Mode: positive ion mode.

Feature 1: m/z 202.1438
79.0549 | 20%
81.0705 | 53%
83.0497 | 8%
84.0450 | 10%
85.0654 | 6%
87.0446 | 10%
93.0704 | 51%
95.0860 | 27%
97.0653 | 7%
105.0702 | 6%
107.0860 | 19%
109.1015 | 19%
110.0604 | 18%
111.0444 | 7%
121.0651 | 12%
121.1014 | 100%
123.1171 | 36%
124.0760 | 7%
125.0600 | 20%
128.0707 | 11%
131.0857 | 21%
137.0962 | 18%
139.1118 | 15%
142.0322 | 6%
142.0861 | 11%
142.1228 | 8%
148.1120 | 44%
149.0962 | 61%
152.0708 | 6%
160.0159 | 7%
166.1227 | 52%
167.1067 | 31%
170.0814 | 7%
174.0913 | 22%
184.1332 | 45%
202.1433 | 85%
C10H20NO3+; most likely C10H19NO3 as [M+H]+. No structure assigned. RT 187 s.
Annotated peaks: 202.1433 precursor; 184.1332 C10H18NO2+ loss of H2O; 167.1067 C10H15O2+ loss of H2O + NH3; 166.1227 C10H16NO+ loss of 2 H2O; 149.0962 C10H13O+ loss of 2 H2O + NH3; 148.1120 C10H14N+ loss of 3 H2O; 142.1228 C8H16NO+ loss of C2H4O2; 142.0861 C7H12NO2+ loss of C3H8O; 139.1118 C9H15O+ loss of CH5NO2; 137.0962 C9H13O+ loss of CH7NO2; 131.0857 C10H11+ loss of H9NO3; 128.0707 C6H10NO2+ loss of C4H10O; 125.0600 C7H9O2+ loss of C3H11NO; 124.0760 C7H10NO+ loss of C3H10O2; 123.1171 C9H15+ loss of CH5NO3; 121.1014 C9H13+ loss of CH7NO3; 121.0651 C8H9O+ loss of C2H11NO2; 111.0444 C6H7O2+ loss of C4H13NO; 110.0604 C6H8NO+ loss of C4H12O2; 109.1015 C8H13+ loss of C2H7NO3; 107.0860 C8H11+ loss of C2H9NO3; 105.0702 C8H9+ loss of C2H11NO3; 97.0653 C6H9O+ loss of C4H11NO2; 95.0860 C7H11+ loss of C3H9NO3; 93.0704 C7H9+ loss of C3H11NO3; 87.0446 C4H7O2+ loss of C6H13NO; 85.0654 C5H9O+ loss of C5H11NO2; 84.0450 C4H6NO+ loss of C6H14O2; 83.0497 C5H7O+ loss of C5H13NO2; 81.0705 C6H9+ loss of C4H11NO3; 79.0549 C6H7+ loss of C4H13NO3

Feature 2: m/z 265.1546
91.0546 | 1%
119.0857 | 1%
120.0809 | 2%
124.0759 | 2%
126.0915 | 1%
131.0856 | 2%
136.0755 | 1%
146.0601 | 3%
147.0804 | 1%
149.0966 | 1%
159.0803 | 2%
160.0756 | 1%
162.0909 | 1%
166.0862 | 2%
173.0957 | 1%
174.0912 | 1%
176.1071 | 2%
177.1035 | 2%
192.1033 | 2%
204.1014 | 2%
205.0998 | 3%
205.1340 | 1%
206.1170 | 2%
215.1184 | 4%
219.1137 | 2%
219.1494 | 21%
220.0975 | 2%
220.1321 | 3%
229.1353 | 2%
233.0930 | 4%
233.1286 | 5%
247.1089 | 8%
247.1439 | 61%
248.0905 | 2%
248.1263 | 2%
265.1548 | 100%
Ion formula C14H21N2O3+; adduct and structure open. RT 187 s.
Annotated peaks: 265.1548 precursor; 247.1439 C14H19N2O2+ loss of H2O; 233.1286 C13H17N2O2+ loss of CH4O; 219.1494 C13H19N2O+ loss of CH2O2; 215.1184 C13H15N2O+ loss of CH6O2; 146.0601 C9H8NO+ loss of C5H13NO2

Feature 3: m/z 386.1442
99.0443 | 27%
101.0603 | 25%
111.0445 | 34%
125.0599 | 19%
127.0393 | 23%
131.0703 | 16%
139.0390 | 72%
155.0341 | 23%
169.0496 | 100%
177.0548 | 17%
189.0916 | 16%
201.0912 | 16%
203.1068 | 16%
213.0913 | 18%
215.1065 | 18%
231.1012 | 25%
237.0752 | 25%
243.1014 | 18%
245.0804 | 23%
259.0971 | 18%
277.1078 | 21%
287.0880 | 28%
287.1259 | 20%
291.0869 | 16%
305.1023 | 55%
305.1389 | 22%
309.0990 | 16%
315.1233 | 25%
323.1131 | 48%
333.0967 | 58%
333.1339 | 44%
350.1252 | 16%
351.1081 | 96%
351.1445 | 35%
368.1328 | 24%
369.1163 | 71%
C17H24NO9+; most likely C17H20O9 as [M+NH4]+. No structure assigned. RT 189 s.
Annotated peaks: 351.1081 C17H19O8+ loss of H2O + NH3; 350.1252 C17H20NO7+ loss of 2 H2O; 333.0967 C17H17O7+ loss of 2 H2O + NH3; 323.1131 C16H19O7+ loss of CH5NO2; 309.0990 C15H17O7+ loss of C2H7NO2; 305.1023 C16H17O6+ loss of CH7NO3; 291.0869 C15H15O6+ loss of C2H9NO3; 277.1078 C15H17O5+ loss of C2H7NO4; 259.0971 C15H15O4+ loss of C2H9NO5; 243.1014 C15H15O3+ loss of C2H9NO6; 215.1065 C14H15O2+ loss of C3H9NO7; 213.0913 C14H13O2+ loss of C3H11NO7; 203.1068 C13H15O2+ loss of C4H9NO7; 201.0912 C13H13O2+ loss of C4H11NO7; 189.0916 C12H13O2+ loss of C5H11NO7; 177.0548 C10H9O3+; 169.0496 C8H9O4+; 155.0341 C7H7O4+; 139.0390 C7H7O3+; 131.0703 C6H11O3+; 127.0393 C6H7O3+; 125.0599 C7H9O2+; 111.0445 C6H7O2+; 101.0603 C5H9O2+; 99.0443 C5H7O2+

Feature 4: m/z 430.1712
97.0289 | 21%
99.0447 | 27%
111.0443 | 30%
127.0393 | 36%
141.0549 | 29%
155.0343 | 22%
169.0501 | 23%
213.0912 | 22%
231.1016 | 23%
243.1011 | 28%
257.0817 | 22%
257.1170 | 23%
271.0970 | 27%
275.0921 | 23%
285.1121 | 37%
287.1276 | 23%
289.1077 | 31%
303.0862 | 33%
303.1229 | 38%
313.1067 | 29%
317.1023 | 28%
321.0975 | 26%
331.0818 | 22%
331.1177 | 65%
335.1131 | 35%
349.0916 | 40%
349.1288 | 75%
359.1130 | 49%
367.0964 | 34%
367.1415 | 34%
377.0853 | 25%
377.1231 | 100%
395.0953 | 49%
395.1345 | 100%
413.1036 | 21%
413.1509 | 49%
C19H28NO10+; most likely C19H24O10 as [M+NH4]+. No structure assigned. RT 194 s.
Annotated peaks: 395.1345 C19H23O9+ loss of H2O + NH3; 377.1231 C19H21O8+ loss of 2 H2O + NH3; 359.1130 C19H19O7+ loss of H9NO3; 349.1288 C18H21O7+ loss of CH7NO3; 349.0916 C17H17O8+ loss of C2H11NO2; 335.1131 C17H19O7+ loss of C2H9NO3; 331.1177 C18H19O6+ loss of CH9NO4; 331.0818 C17H15O7+ loss of C2H13NO3; 321.0975 C16H17O7+ loss of C3H11NO3; 317.1023 C17H17O6+ loss of C2H11NO4; 313.1067 C18H17O5+ loss of CH11NO5; 303.1229 C17H19O5+ loss of C2H9NO5; 303.0862 C16H15O6+ loss of C3H13NO4; 289.1077 C16H17O5+ loss of C3H11NO5; 287.1276 C17H19O4+ loss of C2H9NO6; 285.1121 C17H17O4+ loss of C2H11NO6; 271.0970 C16H15O4+ loss of C3H13NO6; 257.1170 C16H17O3+ loss of C3H11NO7; 231.1016 C14H15O3+ loss of C5H13NO7; 213.0912 C14H13O2+; 169.0501 C8H9O4+; 155.0343 C7H7O4+; 141.0549 C7H9O3+; 127.0393 C6H7O3+; 111.0443 C6H7O2+; 99.0447 C5H7O2+; 97.0289 C5H5O2+

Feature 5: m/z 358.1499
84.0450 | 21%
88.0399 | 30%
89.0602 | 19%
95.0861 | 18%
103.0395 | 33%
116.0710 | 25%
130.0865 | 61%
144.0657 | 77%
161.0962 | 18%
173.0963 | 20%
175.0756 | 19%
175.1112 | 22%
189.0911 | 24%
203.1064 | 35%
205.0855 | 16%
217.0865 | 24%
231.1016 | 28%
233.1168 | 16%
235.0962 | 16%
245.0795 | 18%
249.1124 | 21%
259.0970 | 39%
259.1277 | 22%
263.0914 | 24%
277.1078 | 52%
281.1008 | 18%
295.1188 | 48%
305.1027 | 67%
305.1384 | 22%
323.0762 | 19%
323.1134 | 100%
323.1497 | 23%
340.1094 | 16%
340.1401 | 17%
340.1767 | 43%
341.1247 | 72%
Ion formula C16H24NO8+; adduct and structure open. RT 194 s.
Annotated peaks: 341.1247 C16H21O8+ loss of NH3; 340.1401 C16H22NO7+ loss of H2O; 323.1134 C16H19O7+ loss of H2O + NH3; 305.1027 C16H17O6+ loss of 2 H2O + NH3; 295.1188 C15H19O6+ loss of CH5NO2; 277.1078 C15H17O5+ loss of CH7NO3; 263.0914 C14H15O5+ loss of C2H9NO3; 259.0970 C15H15O4+ loss of CH9NO4; 249.1124 C14H17O4+ loss of C2H7NO4; 231.1016 C14H15O3+ loss of C2H9NO5; 217.0865 C13H13O3+ loss of C3H11NO5; 203.1064 C13H15O2+ loss of C3H9NO6; 189.0911 C12H13O2+ loss of C4H11NO6; 175.0756 C11H11O2+ loss of C5H13NO6; 173.0963 C12H13O+ loss of C4H11NO7; 161.0962 C11H13O+ loss of C5H11NO7; 103.0395 C4H7O3+; 95.0861 C7H11+; 89.0602 C4H9O2+

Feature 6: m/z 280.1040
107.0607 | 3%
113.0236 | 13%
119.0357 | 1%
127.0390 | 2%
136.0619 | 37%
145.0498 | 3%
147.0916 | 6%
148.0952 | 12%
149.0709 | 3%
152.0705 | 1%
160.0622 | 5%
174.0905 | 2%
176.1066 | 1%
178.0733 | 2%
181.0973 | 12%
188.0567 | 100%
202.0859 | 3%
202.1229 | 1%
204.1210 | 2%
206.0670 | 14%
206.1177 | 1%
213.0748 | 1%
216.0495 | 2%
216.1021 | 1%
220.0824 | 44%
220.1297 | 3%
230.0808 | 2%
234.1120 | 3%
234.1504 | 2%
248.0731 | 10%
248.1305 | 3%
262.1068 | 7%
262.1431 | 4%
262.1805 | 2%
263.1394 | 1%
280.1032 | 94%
C11H14N5O4+; most likely C11H13N5O4 as [M+H]+. No structure assigned. Class: Carboxylic acids and derivatives. RT 196 s.
Ranked candidates for C11H13N5O4 [M+H]+: COC(=O)CC(Nc1ncnc2nc[nH]c12)C(=O)OC (in silico) 0.17; other 0.83
Annotated peaks: 280.1032 precursor; 206.0670 C8H8N5O2+ loss of C3H6O2; 188.0567 C8H6N5O+ loss of C3H8O3; 181.0973 C9H13N2O2+ loss of C2HN3O2; 160.0622 C7H6N5+ loss of C4H8O4; 147.0916 C9H11N2+ loss of C2H3N3O4; 136.0619 C5H6N5+ loss of C6H8O4; 113.0236 C5H5O3+ loss of C6H9N5O

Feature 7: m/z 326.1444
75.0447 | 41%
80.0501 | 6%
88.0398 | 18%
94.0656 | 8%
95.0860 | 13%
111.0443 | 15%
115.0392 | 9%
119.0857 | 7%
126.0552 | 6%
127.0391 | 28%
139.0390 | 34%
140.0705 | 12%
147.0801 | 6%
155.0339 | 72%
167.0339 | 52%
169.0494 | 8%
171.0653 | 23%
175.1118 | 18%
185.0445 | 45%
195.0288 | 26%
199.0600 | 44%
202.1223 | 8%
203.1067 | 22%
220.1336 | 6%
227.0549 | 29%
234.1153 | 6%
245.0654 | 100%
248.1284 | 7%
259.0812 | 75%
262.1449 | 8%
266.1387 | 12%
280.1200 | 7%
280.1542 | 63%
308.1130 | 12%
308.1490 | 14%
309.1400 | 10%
C12H24NO9+; most likely C12H20O9 as [M+NH4]+. No structure assigned. RT 203 s.
Annotated peaks: 259.0812 C11H15O7+ loss of CH9NO2; 245.0654 C10H13O7+ loss of C2H11NO2; 227.0549 C10H11O6+ loss of C2H13NO3; 199.0600 C9H11O5+ loss of C3H13NO4; 195.0288 C9H7O5+ loss of C3H17NO4; 171.0653 C8H11O4+ loss of C4H13NO5; 169.0494 C8H9O4+ loss of C4H15NO5; 167.0339 C8H7O4+ loss of C4H17NO5; 155.0339 C7H7O4+ loss of C5H17NO5; 147.0801 C10H11O+ loss of C2H13NO8; 139.0390 C7H7O3+ loss of C5H17NO6; 127.0391 C6H7O3+ loss of C6H17NO6; 119.0857 C9H11+; 115.0392 C5H7O3+; 111.0443 C6H7O2+; 95.0860 C7H11+; 75.0447 C3H7O2+

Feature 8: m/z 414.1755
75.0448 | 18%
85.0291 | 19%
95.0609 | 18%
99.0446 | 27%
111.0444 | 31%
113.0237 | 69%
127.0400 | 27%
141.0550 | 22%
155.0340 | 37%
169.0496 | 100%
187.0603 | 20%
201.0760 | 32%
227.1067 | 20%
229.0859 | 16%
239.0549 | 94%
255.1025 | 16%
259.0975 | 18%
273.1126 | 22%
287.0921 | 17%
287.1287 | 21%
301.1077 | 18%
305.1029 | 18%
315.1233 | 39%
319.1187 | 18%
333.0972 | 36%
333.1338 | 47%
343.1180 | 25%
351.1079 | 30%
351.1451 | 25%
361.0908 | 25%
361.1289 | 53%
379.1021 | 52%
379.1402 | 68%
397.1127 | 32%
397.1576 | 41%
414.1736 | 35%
C19H28NO9+; most likely C19H24O9 as [M+NH4]+. No structure assigned. RT 209 s.
Annotated peaks: 414.1736 precursor; 379.1402 C19H23O8+ loss of H2O + NH3; 361.1289 C19H21O7+ loss of 2 H2O + NH3; 351.1451 C18H23O7+ loss of CH5NO2; 351.1079 C17H19O8+ loss of C2H9NO; 343.1180 C19H19O6+ loss of H9NO3; 333.1338 C18H21O6+ loss of CH7NO3; 333.0972 C17H17O7+ loss of C2H11NO2; 319.1187 C17H19O6+ loss of C2H9NO3; 315.1233 C18H19O5+ loss of CH9NO4; 305.1029 C16H17O6+ loss of C3H11NO3; 301.1077 C17H17O5+ loss of C2H11NO4; 287.1287 C17H19O4+ loss of C2H9NO5; 287.0921 C16H15O5+ loss of C3H13NO4; 273.1126 C16H17O4+ loss of C3H11NO5; 255.1025 C16H15O3+ loss of C3H13NO6; 239.0549 C11H11O6+ loss of C8H17NO3; 227.1067 C15H15O2+ loss of C4H13NO7; 201.0760 C9H13O5+; 187.0603 C8H11O5+; 169.0496 C8H9O4+; 155.0340 C7H7O4+; 141.0550 C7H9O3+; 127.0400 C6H7O3+; 113.0237 C5H5O3+; 111.0444 C6H7O2+; 99.0446 C5H7O2+; 85.0291 C4H5O2+; 75.0448 C3H7O2+

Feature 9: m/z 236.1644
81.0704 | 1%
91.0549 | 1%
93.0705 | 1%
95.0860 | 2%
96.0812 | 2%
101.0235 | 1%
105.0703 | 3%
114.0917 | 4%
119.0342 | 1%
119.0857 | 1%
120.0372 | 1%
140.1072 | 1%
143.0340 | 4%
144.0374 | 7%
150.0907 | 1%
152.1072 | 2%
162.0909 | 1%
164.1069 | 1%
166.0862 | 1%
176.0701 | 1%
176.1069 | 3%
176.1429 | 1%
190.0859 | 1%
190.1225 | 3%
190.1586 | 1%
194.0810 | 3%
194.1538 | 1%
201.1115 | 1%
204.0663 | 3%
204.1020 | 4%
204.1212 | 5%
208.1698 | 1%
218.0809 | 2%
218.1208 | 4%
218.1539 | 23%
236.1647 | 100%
Ion formula C14H22NO2+; adduct and structure open. RT 214 s.
Annotated peaks: 236.1647 precursor; 218.1539 C14H20NO+ loss of H2O; 208.1698 C13H22NO+ loss of CO; 194.1538 C12H20NO+ loss of C2H2O; 190.1586 C13H20N+ loss of CH2O2; 190.1225 C12H16NO+ loss of C2H6O; 176.1069 C11H14NO+ loss of C3H8O; 166.0862 C9H12NO2+ loss of C5H10; 164.1069 C10H14NO+ loss of C4H8O; 162.0909 C10H12NO+ loss of C4H10O; 152.1072 C9H14NO+ loss of C5H8O; 114.0917 C6H12NO+ loss of C8H10O; 105.0703 C8H9+ loss of C6H13NO2; 96.0812 C6H10N+ loss of C8H12O2; 95.0860 C7H11+ loss of C7H11NO2; 81.0704 C6H9+ loss of C8H13NO2

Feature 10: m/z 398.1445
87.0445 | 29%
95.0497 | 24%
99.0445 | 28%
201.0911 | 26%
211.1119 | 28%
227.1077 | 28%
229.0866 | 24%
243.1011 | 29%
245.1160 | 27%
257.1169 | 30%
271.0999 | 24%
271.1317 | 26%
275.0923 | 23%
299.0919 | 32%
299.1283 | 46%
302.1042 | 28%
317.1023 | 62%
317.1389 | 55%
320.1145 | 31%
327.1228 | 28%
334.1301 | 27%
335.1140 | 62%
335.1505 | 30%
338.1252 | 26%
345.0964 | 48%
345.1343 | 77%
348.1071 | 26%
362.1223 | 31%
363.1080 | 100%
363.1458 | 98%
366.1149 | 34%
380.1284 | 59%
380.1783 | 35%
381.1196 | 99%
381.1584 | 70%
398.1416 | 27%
Ion formula C18H24NO9+; adduct and structure open. RT 214 s.
Annotated peaks: 398.1416 precursor; 381.1196 C18H21O9+ loss of NH3; 363.1080 C18H19O8+ loss of H2O + NH3; 338.1252 C16H20NO7+ loss of C2H4O2; 335.1140 C17H19O7+ loss of CH5NO2; 334.1301 C17H20NO6+ loss of CH2O2 + H2O; 320.1145 C16H18NO6+ loss of C2H6O3; 317.1023 C17H17O6+ loss of CH7NO3; 302.1042 C16H16NO5+ loss of C2H8O4; 299.0919 C17H15O5+ loss of CH9NO4; 275.0923 C15H15O5+ loss of C3H9NO4; 257.1169 C16H17O3+ loss of C2H7NO6; 229.0866 C14H13O3+ loss of C4H11NO6; 227.1077 C15H15O2+ loss of C3H9NO7; 211.1119 C15H15O+ loss of C3H9NO8; 201.0911 C13H13O2+ loss of C5H11NO7; 99.0445 C5H7O2+; 95.0497 C6H7O+; 87.0445 C4H7O2+

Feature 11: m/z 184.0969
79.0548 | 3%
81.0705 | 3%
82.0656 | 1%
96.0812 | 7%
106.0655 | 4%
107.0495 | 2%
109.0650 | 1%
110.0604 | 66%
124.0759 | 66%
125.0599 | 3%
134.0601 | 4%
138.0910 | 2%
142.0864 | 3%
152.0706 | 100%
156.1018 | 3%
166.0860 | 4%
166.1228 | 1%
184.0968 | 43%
C9H14NO3+; most likely C9H13NO3 as [M+H]+. No structure assigned. RT 215 s.
Annotated peaks: 184.0968 precursor; 152.0706 C8H10NO2+ loss of CH4O; 134.0601 C8H8NO+ loss of CH6O2; 124.0759 C7H10NO+ loss of C2H4O2; 110.0604 C6H8NO+ loss of C3H6O2; 96.0812 C6H10N+ loss of C3H4O3

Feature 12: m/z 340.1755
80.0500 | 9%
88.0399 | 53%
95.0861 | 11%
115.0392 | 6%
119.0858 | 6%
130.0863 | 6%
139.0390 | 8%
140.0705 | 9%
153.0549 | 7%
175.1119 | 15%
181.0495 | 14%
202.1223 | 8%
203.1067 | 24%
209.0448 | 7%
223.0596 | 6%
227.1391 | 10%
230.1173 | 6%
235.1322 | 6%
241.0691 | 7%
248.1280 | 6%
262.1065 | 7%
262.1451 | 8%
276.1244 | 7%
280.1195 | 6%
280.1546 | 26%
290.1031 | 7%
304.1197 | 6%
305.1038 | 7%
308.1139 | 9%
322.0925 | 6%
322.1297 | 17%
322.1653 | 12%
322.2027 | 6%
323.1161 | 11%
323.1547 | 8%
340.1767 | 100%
Tentative composition C17H26NO6+. RT 216 s.
Annotated peaks: 340.1767 precursor; 322.1653 C17H24NO5+ loss of H2O; 280.1546 C15H22NO4+ loss of C2H4O2; 280.1195 C14H18NO5+ loss of C3H8O; 276.1244 C15H18NO4+ loss of C2H8O2; 262.1451 C15H20NO3+ loss of C2H6O3; 248.1280 C14H18NO3+ loss of C3H8O3; 230.1173 C14H16NO2+ loss of C3H10O4; 209.0448 C10H9O5+ loss of C7H17NO; 203.1067 C13H15O2+ loss of C4H11NO4; 202.1223 C13H16NO+ loss of C4H10O5; 181.0495 C9H9O4+ loss of C8H17NO2; 175.1119 C12H15O+ loss of C5H11NO5; 153.0549 C8H9O3+ loss of C9H17NO3; 140.0705 C7H10NO2+; 139.0390 C7H7O3+; 130.0863 C6H12NO2+; 119.0858 C9H11+; 115.0392 C5H7O3+; 95.0861 C7H11+; 88.0399 C3H6NO2+; 80.0500 C5H6N+

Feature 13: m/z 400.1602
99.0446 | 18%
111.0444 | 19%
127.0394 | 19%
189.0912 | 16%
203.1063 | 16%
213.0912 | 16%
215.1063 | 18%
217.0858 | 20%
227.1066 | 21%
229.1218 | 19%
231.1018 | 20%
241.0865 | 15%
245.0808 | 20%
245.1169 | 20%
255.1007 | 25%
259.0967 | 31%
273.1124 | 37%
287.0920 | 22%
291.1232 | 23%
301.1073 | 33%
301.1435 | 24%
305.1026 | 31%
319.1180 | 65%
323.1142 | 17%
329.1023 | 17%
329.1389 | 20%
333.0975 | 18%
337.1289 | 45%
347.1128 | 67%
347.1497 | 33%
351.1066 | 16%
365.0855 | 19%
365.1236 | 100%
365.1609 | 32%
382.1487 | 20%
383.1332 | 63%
C18H26NO9+; most likely C18H22O9 as [M+NH4]+. No structure assigned. RT 217 s.
Annotated peaks: 383.1332 C18H23O9+ loss of NH3; 365.1236 C18H21O8+ loss of H2O + NH3; 347.1128 C18H19O7+ loss of 2 H2O + NH3; 337.1289 C17H21O7+ loss of CH5NO2; 333.0975 C17H17O7+ loss of CH9NO2; 329.1023 C18H17O6+ loss of H9NO3; 323.1142 C16H19O7+ loss of C2H7NO2; 319.1180 C17H19O6+ loss of CH7NO3; 305.1026 C16H17O6+ loss of C2H9NO3; 301.1073 C17H17O5+ loss of CH9NO4; 291.1232 C16H19O5+ loss of C2H7NO4; 287.0920 C16H15O5+ loss of C2H11NO4; 273.1124 C16H17O4+ loss of C2H9NO5; 259.0967 C15H15O4+ loss of C3H11NO5; 241.0865 C15H13O3+ loss of C3H13NO6; 231.1018 C14H15O3+ loss of C4H11NO6; 227.1066 C15H15O2+ loss of C3H11NO7; 217.0858 C13H13O3+ loss of C5H13NO6; 213.0912 C14H13O2+ loss of C4H13NO7; 203.1063 C13H15O2+ loss of C5H11NO7; 189.0912 C12H13O2+; 127.0394 C6H7O3+; 111.0444 C6H7O2+; 99.0446 C5H7O2+

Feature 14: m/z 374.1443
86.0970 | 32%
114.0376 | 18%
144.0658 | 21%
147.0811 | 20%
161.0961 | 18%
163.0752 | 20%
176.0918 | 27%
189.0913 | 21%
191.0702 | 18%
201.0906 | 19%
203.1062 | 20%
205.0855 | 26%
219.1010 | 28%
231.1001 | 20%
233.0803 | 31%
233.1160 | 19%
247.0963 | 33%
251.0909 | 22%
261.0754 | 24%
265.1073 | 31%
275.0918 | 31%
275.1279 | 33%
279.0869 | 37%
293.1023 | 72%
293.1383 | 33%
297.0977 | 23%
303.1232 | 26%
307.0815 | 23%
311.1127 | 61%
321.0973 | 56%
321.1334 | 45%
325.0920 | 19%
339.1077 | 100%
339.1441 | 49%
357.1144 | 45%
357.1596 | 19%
Ion formula C16H24NO9+; adduct and structure open. RT 217 s.
Annotated peaks: 339.1077 C16H19O8+ loss of H2O + NH3; 325.0920 C15H17O8+ loss of CH7NO; 321.0973 C16H17O7+ loss of 2 H2O + NH3; 311.1127 C15H19O7+ loss of CH5NO2; 307.0815 C15H15O7+ loss of CH9NO2; 297.0977 C14H17O7+ loss of C2H7NO2; 293.1023 C15H17O6+ loss of CH7NO3; 279.0869 C14H15O6+ loss of C2H9NO3; 275.0918 C15H15O5+ loss of CH9NO4; 265.1073 C14H17O5+ loss of C2H7NO4; 247.0963 C14H15O4+ loss of C2H9NO5; 201.0906 C13H13O2+ loss of C3H11NO7; 191.0702 C11H11O3+ loss of C5H13NO6; 189.0913 C12H13O2+ loss of C4H11NO7; 176.0918 C7H14NO4+ loss of C9H10O5; 163.0752 C10H11O2+; 161.0961 C11H13O+; 147.0811 C10H11O+

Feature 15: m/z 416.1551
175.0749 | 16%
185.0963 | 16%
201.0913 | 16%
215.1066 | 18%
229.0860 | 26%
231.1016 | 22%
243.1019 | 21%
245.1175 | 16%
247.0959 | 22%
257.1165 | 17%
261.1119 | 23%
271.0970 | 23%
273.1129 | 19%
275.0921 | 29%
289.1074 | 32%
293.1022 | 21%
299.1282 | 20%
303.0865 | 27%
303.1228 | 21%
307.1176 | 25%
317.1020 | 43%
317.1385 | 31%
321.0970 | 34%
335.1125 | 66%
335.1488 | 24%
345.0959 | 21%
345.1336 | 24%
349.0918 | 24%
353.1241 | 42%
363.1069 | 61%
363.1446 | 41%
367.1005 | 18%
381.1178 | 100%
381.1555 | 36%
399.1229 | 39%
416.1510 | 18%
C18H26NO10+; most likely C18H22O10 as [M+NH4]+. No structure assigned. RT 219 s.
Annotated peaks: 381.1178 C18H21O9+ loss of H2O + NH3; 353.1241 C17H21O8+ loss of CH5NO2; 349.0918 C17H17O8+ loss of CH9NO2; 335.1125 C17H19O7+ loss of CH7NO3; 321.0970 C16H17O7+ loss of C2H9NO3; 317.1020 C17H17O6+ loss of CH9NO4; 307.1176 C16H19O6+ loss of C2H7NO4; 303.1228 C17H19O5+ loss of CH7NO5; 303.0865 C16H15O6+ loss of C2H11NO4; 293.1022 C15H17O6+ loss of C3H9NO4; 289.1074 C16H17O5+ loss of C2H9NO5; 275.0921 C15H15O5+ loss of C3H11NO5; 273.1129 C16H17O4+ loss of C2H9NO6; 271.0970 C16H15O4+ loss of C2H11NO6; 261.1119 C15H17O4+ loss of C3H9NO6; 245.1175 C15H17O3+ loss of C3H9NO7; 243.1019 C15H15O3+ loss of C3H11NO7; 231.1016 C14H15O3+ loss of C4H11NO7; 215.1066 C14H15O2+; 201.0913 C13H13O2+; 185.0963 C13H13O+

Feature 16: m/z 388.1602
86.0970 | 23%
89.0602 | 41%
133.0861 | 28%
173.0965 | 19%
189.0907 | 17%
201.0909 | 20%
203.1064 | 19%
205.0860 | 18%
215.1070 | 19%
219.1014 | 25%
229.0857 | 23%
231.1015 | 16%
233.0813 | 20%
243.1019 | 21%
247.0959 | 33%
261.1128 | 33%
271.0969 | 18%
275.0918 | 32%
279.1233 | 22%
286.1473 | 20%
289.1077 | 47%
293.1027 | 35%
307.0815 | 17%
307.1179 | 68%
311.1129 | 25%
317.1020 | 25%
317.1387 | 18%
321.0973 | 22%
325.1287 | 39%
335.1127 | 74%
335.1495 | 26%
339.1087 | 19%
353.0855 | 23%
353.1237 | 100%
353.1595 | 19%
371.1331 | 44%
Ion formula C17H26NO9+; adduct and structure open. RT 219 s.
Annotated peaks: 353.1237 C17H21O8+ loss of H2O + NH3; 339.1087 C16H19O8+ loss of CH7NO; 335.1127 C17H19O7+ loss of 2 H2O + NH3; 325.1287 C16H21O7+ loss of CH5NO2; 321.0973 C16H17O7+ loss of CH9NO2; 317.1020 C17H17O6+ loss of H9NO3; 311.1129 C15H19O7+ loss of C2H7NO2; 307.1179 C16H19O6+ loss of CH7NO3; 307.0815 C15H15O7+ loss of C2H11NO2; 293.1027 C15H17O6+ loss of C2H9NO3; 289.1077 C16H17O5+ loss of CH9NO4; 279.1233 C15H19O5+ loss of C2H7NO4; 275.0918 C15H15O5+ loss of C2H11NO4; 271.0969 C16H15O4+ loss of CH11NO5; 261.1128 C15H17O4+ loss of C2H9NO5; 243.1019 C15H15O3+ loss of C2H11NO6; 231.1015 C14H15O3+ loss of C3H11NO6; 229.0857 C14H13O3+ loss of C3H13NO6; 219.1014 C13H15O3+ loss of C4H11NO6; 215.1070 C14H15O2+ loss of C3H11NO7; 205.0860 C12H13O3+ loss of C5H13NO6; 203.1064 C13H15O2+ loss of C4H11NO7; 201.0909 C13H13O2+ loss of C4H13NO7; 189.0907 C12H13O2+ loss of C5H13NO7; 173.0965 C12H13O+; 133.0861 C6H13O3+; 89.0602 C4H9O2+

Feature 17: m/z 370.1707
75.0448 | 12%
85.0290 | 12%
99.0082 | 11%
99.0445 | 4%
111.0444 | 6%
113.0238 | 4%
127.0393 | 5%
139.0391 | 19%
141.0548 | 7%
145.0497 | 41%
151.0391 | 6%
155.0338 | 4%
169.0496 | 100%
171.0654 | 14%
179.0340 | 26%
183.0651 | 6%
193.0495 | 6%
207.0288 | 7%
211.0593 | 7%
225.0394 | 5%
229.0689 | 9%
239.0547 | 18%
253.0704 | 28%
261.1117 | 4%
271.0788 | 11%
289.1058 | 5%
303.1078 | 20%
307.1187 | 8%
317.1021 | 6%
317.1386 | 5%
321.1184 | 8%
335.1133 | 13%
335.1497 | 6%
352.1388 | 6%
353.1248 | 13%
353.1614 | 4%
C14H28NO10+; most likely C14H24O10 as [M+NH4]+. No structure assigned. RT 220 s.
Annotated peaks: 321.1184 C13H21O9+ loss of CH7NO; 303.1078 C13H19O8+ loss of CH9NO2; 253.0704 C12H13O6+ loss of C2H15NO4; 193.0495 C10H9O4+ loss of C4H19NO6; 183.0651 C9H11O4+ loss of C5H17NO6; 179.0340 C9H7O4+ loss of C5H21NO6; 171.0654 C8H11O4+ loss of C6H17NO6; 169.0496 C8H9O4+; 155.0338 C7H7O4+; 151.0391 C8H7O3+; 145.0497 C6H9O4+; 141.0548 C7H9O3+; 139.0391 C7H7O3+; 127.0393 C6H7O3+; 113.0238 C5H5O3+; 111.0444 C6H7O2+; 99.0445 C5H7O2+; 99.0082 C4H3O3+; 85.0290 C4H5O2+; 75.0448 C3H7O2+

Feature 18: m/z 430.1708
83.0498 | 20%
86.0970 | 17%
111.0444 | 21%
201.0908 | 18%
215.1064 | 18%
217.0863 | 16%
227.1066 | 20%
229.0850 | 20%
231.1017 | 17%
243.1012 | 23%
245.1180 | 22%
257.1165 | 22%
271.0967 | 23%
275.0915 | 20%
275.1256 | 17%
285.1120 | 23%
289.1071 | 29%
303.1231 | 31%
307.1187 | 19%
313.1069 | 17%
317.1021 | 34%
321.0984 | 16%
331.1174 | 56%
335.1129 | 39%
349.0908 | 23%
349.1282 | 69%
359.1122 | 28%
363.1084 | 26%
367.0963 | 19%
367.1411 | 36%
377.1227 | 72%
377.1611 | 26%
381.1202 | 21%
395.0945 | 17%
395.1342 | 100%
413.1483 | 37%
Ion formula C19H28NO10+; adduct and structure open. RT 222 s.
Annotated peaks: 395.1342 C19H23O9+ loss of H2O + NH3; 381.1202 C18H21O9+ loss of CH7NO; 377.1227 C19H21O8+ loss of 2 H2O + NH3; 367.1411 C18H23O8+ loss of CH5NO2; 363.1084 C18H19O8+ loss of CH9NO2; 359.1122 C19H19O7+ loss of H9NO3; 349.1282 C18H21O7+ loss of CH7NO3; 335.1129 C17H19O7+ loss of C2H9NO3; 331.1174 C18H19O6+ loss of CH9NO4; 321.0984 C16H17O7+ loss of C3H11NO3; 317.1021 C17H17O6+ loss of C2H11NO4; 313.1069 C18H17O5+ loss of CH11NO5; 307.1187 C16H19O6+ loss of C3H9NO4; 303.1231 C17H19O5+ loss of C2H9NO5; 289.1071 C16H17O5+ loss of C3H11NO5; 285.1120 C17H17O4+ loss of C2H11NO6; 271.0967 C16H15O4+ loss of C3H13NO6; 245.1180 C15H17O3+ loss of C4H11NO7; 231.1017 C14H15O3+ loss of C5H13NO7; 227.1066 C15H15O2+; 217.0863 C13H13O3+; 215.1064 C14H15O2+; 201.0908 C13H13O2+; 111.0444 C6H7O2+; 83.0498 C5H7O+

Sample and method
Source given for the study: environmental samples
MS platform: Q Exactive
Preparation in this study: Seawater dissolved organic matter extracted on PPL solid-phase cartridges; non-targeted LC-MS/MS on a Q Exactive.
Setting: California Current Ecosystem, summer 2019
Extract: PPL solid-phase extraction
Material: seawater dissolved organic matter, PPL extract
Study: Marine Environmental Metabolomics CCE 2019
